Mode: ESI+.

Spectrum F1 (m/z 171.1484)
46.0646 : 100 C2H8N+ loss of C7H11NO, 53.9376 : 25, 55.0538 : 46 C4H7+ loss of C5H12N2O, 72.0440 : 98 C3H6NO+ loss of C6H13N, 72.0832 : 1, 83.0858 : 39 C6H11+ loss of C3H8N2O, 84.0808 : 15 C5H10N+ loss of C4H9NO, 89.0705 : 67 C3H9N2O+ loss of C6H10, 89.0983 : 3, 89.1134 : 2, 94.9641 : 18, 97.0654 : 8 C6H9O+ loss of C3H10N2, 171.1480 : 49 C9H19N2O+ (precursor)
Annotation: [M+H]+ of C9H18N2O: 3-Cyclohexyl-1,1-dimethylurea, CN(C)C(=O)NC1CCCCC1, or an isomer much like it. Class: Organic carbonic acids and derivatives. RT 5.8 min.
Structure candidates for C9H18N2O [M+H]+, most likely first: 0.45 3-Cyclohexyl-1,1-dimethylurea, CN(C)C(=O)NC1CCCCC1 | 0.55 other

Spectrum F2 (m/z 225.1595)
42.0335 : 4 C2H4N+ loss of C10H17NO2, 43.0530 : 4, 79.0543 : 9 C6H7+ loss of C6H14N2O2, 83.0612 : 2, 88.0207 : 3, 94.0632 : 2, 95.0725 : 1, 96.0800 : 2, 111.0546 : 3, 111.0901 : 2, 117.0134 : 2, 120.0808 : 9 C8H10N+ loss of C4H11NO2, 122.0937 : 4, 123.0914 : 5 C7H11N2+ loss of C5H10O2, 137.1063 : 3, 138.9616 : 2, 151.0865 : 8 C8H11N2O+ loss of C4H10O, 152.0933 : 2, 153.0653 : 3, 164.0941 : 28 C9H12N2O+•, 165.1023 : 71 C9H13N2O+ loss of C3H8O, 177.1031 : 8, 191.1187 : 2, 192.1241 : 2, 196.1220 : 3, 207.1492 : 100 C12H19N2O+ loss of H2O, 208.1511 : 5, 225.1607 : 25 C12H21N2O2+ (precursor)
Annotation: Likely formula C12H20N2O2 ([M+H]+, ion C12H21N2O2+). RT 5.9 min.
Structure candidates for C12H20N2O2 [M+H]+, most likely first: 0.24 6-(2-hydroxybutan-2-yl)-3-(2-methylpropyl)-1H-pyrazin-2-one, CCC(C)(O)c1cnc(CC(C)C)c(=O)[nH]1 | 0.05 Neoaspergillic acid, CC(C)Cc1ncc(CC(C)C)[n+]([O-])c1O | 0.04 Aspergillic acid, CCC(C)c1cnc(CC(C)C)c(=O)n1O | 0.67 other

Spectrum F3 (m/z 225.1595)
41.0381 : 25 C3H5+ loss of C9H16N2O2, 42.0330 : 85 C2H4N+ loss of C10H17NO2, 43.0168 : 13 C2H3O+ loss of C10H18N2O, 58.0644 : 15 C3H8N+ loss of C9H13NO2, 67.0440 : 17, 68.0487 : 12 C4H6N+ loss of C8H15NO2, 79.0540 : 47 C6H7+ loss of C6H14N2O2, 80.0500 : 57 C5H6N+ loss of C7H15NO2, 81.0573 : 52, 82.0652 : 17 C5H8N+ loss of C7H13NO2, 83.0593 : 24 C4H7N2+ loss of C8H14O2, 91.0541 : 15 C7H7+ loss of C5H14N2O2, 94.0642 : 100 C6H8N+ loss of C6H13NO2, 95.0721 : 63, 96.0812 : 85 C6H10N+ loss of C6H11NO2, 104.9570 : 18, 107.0599 : 20 C6H7N2+ loss of C6H14O2, 108.0805 : 12 C7H10N+ loss of C5H11NO2, 111.0553 : 19 C5H7N2O+ loss of C7H14O, 121.0759 : 36 C7H9N2+ loss of C5H12O2, 122.0585 : 15, 135.0549 : 20, 149.0713 : 97, 149.1051 : 21, 150.0761 : 17, 153.0660 : 54 C7H9N2O2+ loss of C5H12, 164.0931 : 15 C9H12N2O+•, 177.1018 : 24 C10H13N2O+ loss of C2H8O
Annotation: Ion formula C12H21N2O2+; adduct and structure open. RT 5.9 min.

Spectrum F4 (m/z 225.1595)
42.0335 : 3, 43.0541 : 3, 55.0547 : 2, 57.0586 : 5, 91.0542 : 2, 95.0719 : 9, 96.0805 : 17 C6H10N+ loss of C6H11NO2, 97.9395 : 3, 120.0798 : 3, 122.0850 : 1, 125.0698 : 2, 137.1077 : 1, 138.0259 : 1, 149.0703 : 3, 151.0855 : 6 C8H11N2O+ loss of C4H10O, 153.0656 : 8 C7H9N2O2+ loss of C5H12, 164.0935 : 10 C9H12N2O+•, 165.1018 : 68 C9H13N2O+ loss of C3H8O, 166.0571 : 3, 192.1248 : 2, 196.1210 : 5, 205.1293 : 2, 207.1492 : 100 C12H19N2O+ loss of H2O, 207.2050 : 1, 207.2288 : 2, 207.8653 : 1, 208.1499 : 3, 225.1584 : 34 C12H21N2O2+ (precursor)
Annotation: Likely formula C12H20N2O2 ([M+H]+, ion C12H21N2O2+). RT 5.9 min.
Structure candidates for C12H20N2O2 [M+H]+, most likely first: 0.24 6-(2-hydroxybutan-2-yl)-3-(2-methylpropyl)-1H-pyrazin-2-one, CCC(C)(O)c1cnc(CC(C)C)c(=O)[nH]1 | 0.05 Neoaspergillic acid, CC(C)Cc1ncc(CC(C)C)[n+]([O-])c1O | 0.04 Aspergillic acid, CCC(C)c1cnc(CC(C)C)c(=O)n1O | 0.67 other

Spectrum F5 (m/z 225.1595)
41.0375 : 22 C3H5+ loss of C9H16N2O2, 42.0333 : 52 C2H4N+ loss of C10H17NO2, 56.0482 : 20, 68.0486 : 18 C4H6N+ loss of C8H15NO2, 77.0378 : 47 C6H5+ loss of C6H16N2O2, 79.0537 : 92 C6H7+ loss of C6H14N2O2, 80.0486 : 44 C5H6N+ loss of C7H15NO2, 81.0567 : 62, 82.0527 : 17, 82.0641 : 23 C5H8N+ loss of C7H13NO2, 83.0608 : 18, 94.0649 : 100 C6H8N+ loss of C6H13NO2, 95.0598 : 38 C5H7N2+ loss of C7H14O2, 95.0733 : 41, 106.0654 : 19 C7H8N+ loss of C5H13NO2, 107.0605 : 30 C6H7N2+ loss of C6H14O2, 111.0541 : 52 C5H7N2O+ loss of C7H14O, 120.0806 : 20 C8H10N+ loss of C4H11NO2, 121.0754 : 41 C7H9N2+ loss of C5H12O2, 137.1073 : 24 C8H13N2+ loss of C4H8O2, 139.0853 : 17 C7H11N2O+ loss of C5H10O, 149.0710 : 78, 150.0771 : 52, 151.0856 : 21 C8H11N2O+ loss of C4H10O, 153.0658 : 53 C7H9N2O2+ loss of C5H12, 163.0855 : 34 C9H11N2O+ loss of C3H10O, 164.0951 : 31, 165.1020 : 33 C9H13N2O+ loss of C3H8O
Annotation: Ion formula C12H21N2O2+; adduct and structure open. Class: Diazines. RT 5.9 min.

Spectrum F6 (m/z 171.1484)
46.0657 : 53 C2H8N+ loss of C7H11NO, 55.0543 : 42 C4H7+ loss of C5H12N2O, 72.0436 : 100 C3H6NO+ loss of C6H13N, 72.0744 : 3, 72.0978 : 3, 83.0920 : 4, 83.9482 : 10, 89.0703 : 18 C3H9N2O+ loss of C6H10, 94.9656 : 3
Annotation: [M+H]+ of C9H18N2O: 3-Cyclohexyl-1,1-dimethylurea, CN(C)C(=O)NC1CCCCC1, or an isomer much like it. RT 5.9 min.
Structure candidates for C9H18N2O [M+H]+, most likely first: 0.45 3-Cyclohexyl-1,1-dimethylurea, CN(C)C(=O)NC1CCCCC1 | 0.55 other

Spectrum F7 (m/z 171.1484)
41.0044 : 10, 41.0379 : 45 C3H5+ loss of C6H14N2O, 43.0526 : 1, 46.0412 : 1, 46.0645 : 100 C2H8N+ loss of C7H11NO, 53.9391 : 18, 55.0540 : 94 C4H7+ loss of C5H12N2O, 60.9846 : 15, 72.0435 : 81 C3H6NO+ loss of C6H13N, 72.0864 : 4, 72.0968 : 1, 83.0846 : 8 C6H11+ loss of C3H8N2O
Annotation: Likely formula C9H18N2O ([M+H]+, ion C9H19N2O+). RT 5.9 min.
Structure candidates for C9H18N2O [M+H]+, most likely first: 0.17 3-Cyclohexyl-1,1-dimethylurea, CN(C)C(=O)NC1CCCCC1 | 0.83 other

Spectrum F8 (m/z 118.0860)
41.0378 : 2, 58.0648 : 99 C3H8N+ loss of C2H4O2, 59.0725 : 100, 62.9817 : 1, 74.0595 : 1, 102.0548 : 2, 116.0553 : 2, 118.0861 : 47 C5H12NO2+ (precursor)
Annotation: Ion formula C5H12NO2+; adduct and structure open. Class: Carboxylic acids and derivatives. RT 5.9 min.

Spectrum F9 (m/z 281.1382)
79.0540 : 40 C6H7+, 105.0691 : 31 C8H9+ loss of C7H12O5, 131.0845 : 100 C10H11+ loss of C5H10O5, 131.1336 : 2, 136.0747 : 26, 136.1083 : 2, 143.0836 : 27, 145.1002 : 46 C11H13+ loss of C4H8O5, 151.0637 : 15, 159.1147 : 11, 161.0582 : 11, 161.0780 : 3, 171.1136 : 31, 171.1679 : 2, 173.0961 : 28 C12H13O+ loss of C3H8O4, 173.1330 : 21 C13H17+ loss of C2H4O5, 181.1021 : 19, 189.1255 : 45, 189.8116 : 10, 199.1148 : 8, 217.1212 : 15 C14H17O2+ loss of CH2O2 + H2O, 217.7448 : 9, 218.1989 : 5, 233.1145 : 6, 245.1324 : 3, 245.8253 : 4, 263.1281 : 25 C15H19O4+ loss of H2O, 281.1388 : 50 C15H21O5+ (precursor)
Annotation: Ion formula C15H21O5+; adduct and structure open. Class: Prenol lipids. RT 5.9 min.
Structure candidates for C15H20O5 [M+H]+, most likely first: 0.47 Phaseic acid, CC(C=CC1(O)C2(C)COC1(C)CC(=O)C2)=CC(=O)O | 0.07 CC1(C(=O)O)CC2C=C(C(=O)O)C3C(O)CC3(C)C2C1 | 0.04 CC1(C)C2CC3(C(O)C=C2C(=O)O)C(OC=O)CCC13 | 0.42 other

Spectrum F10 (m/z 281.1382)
43.0163 : 20, 69.0695 : 31 C5H9+, 69.0958 : 2, 83.0503 : 29, 91.0541 : 83 C7H7+ loss of C8H14O5, 91.0994 : 2, 105.0690 : 100 C8H9+ loss of C7H12O5, 105.0965 : 9, 105.1207 : 4, 107.0826 : 7, 109.1016 : 12 C8H13+ loss of C7H8O5, 121.1016 : 37 C9H13+ loss of C6H8O5, 121.1209 : 6, 129.0704 : 57 C10H9+ loss of C5H12O5, 133.0642 : 15 C9H9O+ loss of C6H12O4, 133.0992 : 54, 133.1217 : 6 C7H17O2+ loss of C8H4O3, 133.9122 : 8, 171.1152 : 29, 175.0750 : 25 C11H11O2+ loss of C4H10O3, 190.8415 : 14, 216.0958 : 7
Annotation: Ion formula C15H21O5+; adduct and structure open. RT 5.9 min.
Structure candidates for C15H20O5 [M+H]+, most likely first: 0.16 Artemisitene, C=C1C(=O)OC2OC3(C)CCC4C(C)CCC1C24OO3 | 0.84 other

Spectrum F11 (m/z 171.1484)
46.0646 : 100 C2H8N+ loss of C7H11NO, 54.9460 : 5, 55.0537 : 46 C4H7+ loss of C5H12N2O, 56.0121 : 32 C2H2NO+ loss of C7H17N, 56.0390 : 3, 60.9864 : 14, 71.9269 : 13, 71.9483 : 6, 72.0444 : 52 C3H6NO+ loss of C6H13N, 72.0792 : 2, 83.0855 : 43 C6H11+ loss of C3H8N2O, 87.0181 : 10, 88.9814 : 20, 89.0711 : 30 C3H9N2O+ loss of C6H10
Annotation: Likely formula C9H18N2O ([M+H]+, ion C9H19N2O+). RT 6.0 min.
Structure candidates for C9H18N2O [M+H]+, most likely first: 0.22 3-Cyclohexyl-1,1-dimethylurea, CN(C)C(=O)NC1CCCCC1 | 0.78 other

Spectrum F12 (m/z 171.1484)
44.0243 : 22, 46.0645 : 36 C2H8N+ loss of C7H11NO, 54.0759 : 9, 55.0540 : 100 C4H7+ loss of C5H12N2O, 60.9853 : 26, 72.0441 : 43 C3H6NO+ loss of C6H13N, 72.9363 : 18
Annotation: Likely formula C9H18N2O ([M+H]+, ion C9H19N2O+). RT 6.0 min.
Structure candidates for C9H18N2O [M+H]+, most likely first: 0.17 3-Cyclohexyl-1,1-dimethylurea, CN(C)C(=O)NC1CCCCC1 | 0.83 other

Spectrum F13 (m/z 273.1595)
41.0375 : 31, 69.0695 : 100 C5H9+, 70.0726 : 4, 103.0536 : 3, 115.0541 : 5 C9H7+ loss of C7H14N2O2, 118.0640 : 4, 132.0830 : 4, 142.0624 : 5, 144.0449 : 4, 144.0797 : 11 C10H10N+ loss of C6H11NO2, 146.0601 : 73 C9H8NO+ loss of C7H13NO, 149.9844 : 3, 154.0687 : 4, 156.0824 : 3, 158.0614 : 4, 159.0900 : 3, 170.0597 : 19 C11H8NO+ loss of C5H13NO, 182.0582 : 4, 184.0767 : 3, 184.1104 : 6, 186.1292 : 3, 188.0704 : 39 C11H10NO2+ loss of C5H11N, 196.1094 : 10, 200.0691 : 11 C12H10NO2+ loss of C4H11N, 200.1437 : 7 C14H18N+ loss of C2H3NO2, 214.1220 : 48 C14H16NO+ loss of C2H5NO, 217.0974 : 5 C12H13N2O2+ loss of C4H8, 256.1340 : 46 C16H18NO2+ loss of NH3
Annotation: Likely formula C16H20N2O2 ([M+H]+, ion C16H21N2O2+). Class: Indoles and derivatives. RT 6.0 min.
Structure candidates for C16H20N2O2 [M+H]+, most likely first: 0.05 2-amino-3-[1-(3-methylbut-2-enyl)indol-3-yl]propanoic acid, CC(C)=CCn1cc(CC(N)C(=O)O)c2ccccc21 | 0.04 CC(C)=CCc1cccc2[nH]cc(CC(N)C(=O)O)c12 | 0.03 7-(3-methylbut-2-enyl)-tryptophan, CC(C)=CCc1cccc2c(CC(N)C(=O)O)c[nH]c12 | 0.03 R-n-dmat, C=CC(C)(C)n1cc(CC(N)C(=O)O)c2ccccc21 | 0.85 other

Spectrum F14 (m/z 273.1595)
40.9277 : 3, 41.0380 : 100 C3H5+, 67.0529 : 4, 69.0698 : 78 C5H9+, 90.0458 : 6, 115.0539 : 20 C9H7+ loss of C7H14N2O2, 117.0574 : 10, 118.0648 : 91 C8H8N+ loss of C8H13NO2, 119.0687 : 3, 130.0653 : 7 C9H8N+ loss of C7H13NO2, 132.0786 : 9, 143.0738 : 18, 144.0796 : 14 C10H10N+ loss of C6H11NO2, 146.0599 : 15 C9H8NO+ loss of C7H13NO, 154.0643 : 9 C11H8N+ loss of C5H13NO2, 155.0705 : 5, 156.0788 : 6, 158.0588 : 5 C10H8NO+ loss of C6H13NO, 168.0784 : 7, 170.0589 : 3, 172.9305 : 5, 180.0814 : 17 C13H10N+ loss of C3H11NO2, 181.0877 : 16 C13H11N+•, 194.0964 : 7 C14H12N+ loss of C2H9NO2, 195.1010 : 4, 196.1103 : 6, 200.1457 : 5, 210.1284 : 4
Annotation: Ion formula C16H21N2O2+; adduct and structure open. RT 6.0 min.
Structure candidates for C16H20N2O2 [M+H]+, most likely first: 0.04 2-amino-3-[1-(3-methylbut-2-enyl)indol-3-yl]propanoic acid, CC(C)=CCn1cc(CC(N)C(=O)O)c2ccccc21 | 0.04 R-n-dmat, C=CC(C)(C)n1cc(CC(N)C(=O)O)c2ccccc21 | 0.04 CC(C)=CCc1cccc2[nH]cc(CC(N)C(=O)O)c12 | 0.88 other

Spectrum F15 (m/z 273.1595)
58.0734 : 1, 69.0695 : 12 C5H9+, 130.0647 : 4 C9H8N+ loss of C7H13NO2, 144.0801 : 3 C10H10N+ loss of C6H11NO2, 146.0607 : 6 C9H8NO+ loss of C7H13NO, 156.0795 : 1 C11H10N+ loss of C5H11NO2, 188.0700 : 17 C11H10NO2+ loss of C5H11N, 200.0698 : 2 C12H10NO2+ loss of C4H11N, 200.1452 : 1, 205.0960 : 8, 214.1209 : 8, 217.0973 : 11, 227.1575 : 1, 256.1337 : 100 C16H18NO2+ loss of NH3, 256.2107 : 1, 257.1355 : 2, 273.1636 : 1
Annotation: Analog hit: Tryptophan butyl ester | CCCCOC(=O)C(N)Cc1c[nH]c2ccccc12 | [M+H]+ | delta +12.0000 | +C. That gives C16H20N2O2 ([M+H]+). Treat the relationship as a lead only. RT 6.0 min.

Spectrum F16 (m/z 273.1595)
41.0380 : 16 C3H5+, 67.0542 : 2, 69.0696 : 98 C5H9+, 72.0805 : 3, 118.0655 : 9 C8H8N+ loss of C8H13NO2, 130.0640 : 22 C9H8N+ loss of C7H13NO2, 143.0722 : 4, 144.0798 : 11 C10H10N+ loss of C6H11NO2, 146.0597 : 100 C9H8NO+ loss of C7H13NO, 154.0643 : 3, 156.0807 : 4, 158.0613 : 3, 159.0925 : 5, 160.0495 : 3, 168.0788 : 5, 170.0593 : 10 C11H8NO+ loss of C5H13NO, 184.1115 : 2, 186.1265 : 6 C13H16N+ loss of C3H5NO2, 188.0706 : 49 C11H10NO2+ loss of C5H11N, 196.1121 : 17 C14H14N+ loss of C2H7NO2, 198.1280 : 4 C14H16N+ loss of C2H5NO2, 200.0699 : 3, 200.1456 : 5, 212.1050 : 3, 212.1422 : 4, 214.1232 : 38 C14H16NO+ loss of C2H5NO, 217.0960 : 5 C12H13N2O2+ loss of C4H8, 256.1331 : 80 C16H18NO2+ loss of NH3
Annotation: Likely formula C16H20N2O2 ([M+H]+, ion C16H21N2O2+). RT 6.0 min.
Structure candidates for C16H20N2O2 [M+H]+, most likely first: 0.05 2-amino-3-[1-(3-methylbut-2-enyl)indol-3-yl]propanoic acid, CC(C)=CCn1cc(CC(N)C(=O)O)c2ccccc21 | 0.04 CC(C)=CCc1cccc2[nH]cc(CC(N)C(=O)O)c12 | 0.03 7-(3-methylbut-2-enyl)-tryptophan, CC(C)=CCc1cccc2c(CC(N)C(=O)O)c[nH]c12 | 0.03 R-n-dmat, C=CC(C)(C)n1cc(CC(N)C(=O)O)c2ccccc21 | 0.85 other

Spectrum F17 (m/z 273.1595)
41.0381 : 100 C3H5+, 41.0701 : 2, 69.0694 : 57 C5H9+, 91.0543 : 3, 115.0535 : 7 C9H7+ loss of C7H14N2O2, 118.0648 : 49 C8H8N+ loss of C8H13NO2, 119.0685 : 2, 127.0525 : 5, 128.0477 : 2, 130.0655 : 4 C9H8N+ loss of C7H13NO2, 132.0550 : 2, 132.0798 : 7 C9H10N+ loss of C7H11NO2, 142.0640 : 8 C10H8N+ loss of C6H13NO2, 143.0361 : 3, 143.0731 : 13 C10H9N+•, 144.0808 : 5 C10H10N+ loss of C6H11NO2, 146.0593 : 10 C9H8NO+ loss of C7H13NO, 154.0649 : 4 C11H8N+ loss of C5H13NO2, 156.0793 : 8, 158.0595 : 7 C10H8NO+ loss of C6H13NO, 159.0936 : 3, 167.0715 : 5, 170.0581 : 3, 180.0805 : 4 C13H10N+ loss of C3H11NO2, 181.0882 : 11 C13H11N+•, 196.1119 : 6 C14H14N+ loss of C2H7NO2, 198.1272 : 1, 222.0905 : 2
Annotation: Ion formula C16H21N2O2+; adduct and structure open. RT 6.0 min.
Structure candidates for C16H20N2O2 [M+H]+, most likely first: 0.04 2-amino-3-[1-(3-methylbut-2-enyl)indol-3-yl]propanoic acid, CC(C)=CCn1cc(CC(N)C(=O)O)c2ccccc21 | 0.04 R-n-dmat, C=CC(C)(C)n1cc(CC(N)C(=O)O)c2ccccc21 | 0.04 CC(C)=CCc1cccc2[nH]cc(CC(N)C(=O)O)c12 | 0.88 other

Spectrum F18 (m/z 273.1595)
69.0695 : 7 C5H9+, 130.0641 : 3 C9H8N+ loss of C7H13NO2, 131.0716 : 1, 143.0726 : 1, 144.0799 : 2 C10H10N+ loss of C6H11NO2, 146.0584 : 2, 173.1059 : 2, 188.0697 : 24 C11H10NO2+ loss of C5H11N, 200.1441 : 2, 205.0966 : 11, 211.1425 : 1, 214.1223 : 3 C14H16NO+ loss of C2H5NO, 217.0972 : 10, 256.1331 : 100 C16H18NO2+ loss of NH3, 256.2149 : 2, 273.1597 : 2 C16H21N2O2+ (precursor)
Annotation: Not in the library, but it fragments like Tryptophan butyl ester (CCCCOC(=O)C(N)Cc1c[nH]c2ccccc12) offset by +12.0000 = +C. Likely C16H20N2O2, observed as [M+H]+. Treat the relationship as a lead only. RT 6.1 min.

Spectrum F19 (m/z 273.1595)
41.0380 : 100 C3H5+, 42.0341 : 8 C2H4N+, 55.0161 : 6, 69.0699 : 80 C5H9+, 74.0238 : 4, 86.0979 : 3, 89.0378 : 7 C7H5+ loss of C9H16N2O2, 115.0542 : 15 C9H7+ loss of C7H14N2O2, 117.0681 : 8, 118.0648 : 60 C8H8N+ loss of C8H13NO2, 130.0654 : 34 C9H8N+ loss of C7H13NO2, 140.0565 : 7, 143.0718 : 9, 146.0596 : 11 C9H8NO+ loss of C7H13NO, 155.0716 : 9, 156.0785 : 6, 158.0583 : 10, 160.0523 : 3, 168.0819 : 10, 169.0874 : 9, 179.0848 : 6 C14H11+ loss of C2H10N2O2, 180.0787 : 6, 181.0890 : 7, 182.0945 : 9, 183.1020 : 3, 196.1119 : 23 C14H14N+ loss of C2H7NO2, 198.1281 : 4 C14H16N+ loss of C2H5NO2, 227.0881 : 5
Annotation: Ion formula C16H21N2O2+; adduct and structure open. RT 6.1 min.
Structure candidates for C16H20N2O2 [M+H]+, most likely first: 0.04 2-amino-3-[1-(3-methylbut-2-enyl)indol-3-yl]propanoic acid, CC(C)=CCn1cc(CC(N)C(=O)O)c2ccccc21 | 0.04 R-n-dmat, C=CC(C)(C)n1cc(CC(N)C(=O)O)c2ccccc21 | 0.04 CC(C)=CCc1cccc2[nH]cc(CC(N)C(=O)O)c12 | 0.88 other

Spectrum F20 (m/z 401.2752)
86.0957 : 46 C5H12N+, 87.0555 : 2, 88.0378 : 3, 98.0238 : 4 C4H4NO2+, 120.0440 : 14 C7H6NO+, 132.1008 : 10 C6H14NO2+, 136.0721 : 2, 141.1015 : 6 C7H13N2O+, 155.1174 : 17 C8H15N2O+, 166.0856 : 2, 174.1487 : 22 C9H20NO2+, 182.1279 : 2, 183.1124 : 29 C9H15N2O2+, 200.1387 : 100 C9H18N3O2+, 200.1954 : 2, 201.0524 : 2, 228.1340 : 20 C10H18N3O3+ loss of C9H19NO2, 245.1864 : 1, 254.1848 : 2, 255.1683 : 2, 269.2244 : 3, 279.1675 : 1, 325.1741 : 2, 325.2064 : 2, 341.2140 : 4, 355.0360 : 2, 359.2301 : 2, 367.2219 : 5
Annotation: Likely formula C19H36N4O5 ([M+H]+, ion C19H37N4O5+). RT 6.1 min.

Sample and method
Organism or sample type: Aspergillus section Flavi
Acquired on: Agilent Quadrupole Time-of-Flight LC/MS
Study design: Twenty-eight Aspergillus section Flavi species, one representative strain each, were grown on CYA agar and extracted to compare their secondary metabolite profiles. LC-MS/MS with molecular networking and in-house dereplication was used to map chemodiversity against taxonomy.
Material: agar culture plugs
Medium: Czapek yeast agar (CYA)
Extract: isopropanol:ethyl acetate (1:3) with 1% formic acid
Time: 7 days
Title: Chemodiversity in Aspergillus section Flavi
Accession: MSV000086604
